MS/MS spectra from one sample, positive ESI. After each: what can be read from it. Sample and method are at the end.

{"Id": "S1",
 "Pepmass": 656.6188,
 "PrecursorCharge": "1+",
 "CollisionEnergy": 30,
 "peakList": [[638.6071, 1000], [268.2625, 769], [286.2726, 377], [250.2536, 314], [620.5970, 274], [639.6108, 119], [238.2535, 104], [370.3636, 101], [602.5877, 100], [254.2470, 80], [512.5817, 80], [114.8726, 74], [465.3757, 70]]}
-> Lipid Cer 40:0;O4 (C40H81NO5, [M+H]+); chains and positions are not fixed. Eluted at 17.1 min.
Fragment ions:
  m/z 254.2470 C16H32NO+
  m/z 268.2625 C17H34NO+
  m/z 286.2726 C17H36NO2+
  m/z 602.5877 C40H76NO2+ (loss of 3 H2O)
  m/z 620.5970 C40H78NO3+ (loss of 2 H2O)
  m/z 638.6071 C40H80NO4+ (loss of H2O)

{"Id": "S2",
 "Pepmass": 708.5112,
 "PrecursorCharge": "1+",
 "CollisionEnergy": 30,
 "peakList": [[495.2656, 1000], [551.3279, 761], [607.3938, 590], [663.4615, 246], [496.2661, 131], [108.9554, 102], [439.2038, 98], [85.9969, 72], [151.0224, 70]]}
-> Not annotated. Eluted at 17.1 min.

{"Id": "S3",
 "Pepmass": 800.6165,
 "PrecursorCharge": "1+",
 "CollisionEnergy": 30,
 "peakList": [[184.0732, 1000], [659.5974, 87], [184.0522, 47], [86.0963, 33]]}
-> Composition C45H87NO8P+; not identified further. Eluted at 17.1 min.
Fragment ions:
  m/z 184.0732 C5H15NO4P+
  m/z 659.5974 C43H79O4+

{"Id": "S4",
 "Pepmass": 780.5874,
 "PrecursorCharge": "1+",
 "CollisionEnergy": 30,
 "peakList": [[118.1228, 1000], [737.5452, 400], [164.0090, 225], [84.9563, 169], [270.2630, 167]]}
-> Lipid PE O-38:2 (C43H84NO7P, [M+Na]+); chains and positions are not fixed. This ion alone may not settle the call. Eluted at 17.1 min.
Fragment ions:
  m/z 118.1228 C6H16NO+
  m/z 164.0090 C2H8NNaO4P+
  m/z 737.5452 C41H79NaO7P+ (loss of C2H5N)

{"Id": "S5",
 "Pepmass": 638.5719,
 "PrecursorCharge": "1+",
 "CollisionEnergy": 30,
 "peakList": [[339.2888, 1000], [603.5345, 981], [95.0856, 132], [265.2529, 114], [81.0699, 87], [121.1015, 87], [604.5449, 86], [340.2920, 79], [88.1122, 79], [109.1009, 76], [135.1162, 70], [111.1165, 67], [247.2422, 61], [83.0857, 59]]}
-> diacylglycerol; DG 18:1_18:1; C39H72O5; [M+NH4]+. Eluted at 17.1 min.
Fragment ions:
  m/z 81.0699 C6H9+
  m/z 83.0857 C6H11+
  m/z 88.1122 C5H14N+
  m/z 95.0856 C7H11+
  m/z 109.1009 C8H13+
  m/z 111.1165 C8H15+
  m/z 121.1015 C9H13+
  m/z 135.1162 C10H15+
  m/z 247.2422 C18H31+
  m/z 265.2529 C18H33O+
  m/z 339.2888 C21H39O3+
  m/z 603.5345 C39H71O4+ (loss of H2O + NH3)

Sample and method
Sample origin: Caenorhabditis elegans
Mass spectrometer: Thermo Orbitrap ID-X Tribrid
Time: day 1 adult
Genotype: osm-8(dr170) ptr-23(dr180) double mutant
Method: positive mode lipidomics, C18
Medium: NGM plates with OP50, 51 mM NaCl
Material: whole worms (day 1 adults)
This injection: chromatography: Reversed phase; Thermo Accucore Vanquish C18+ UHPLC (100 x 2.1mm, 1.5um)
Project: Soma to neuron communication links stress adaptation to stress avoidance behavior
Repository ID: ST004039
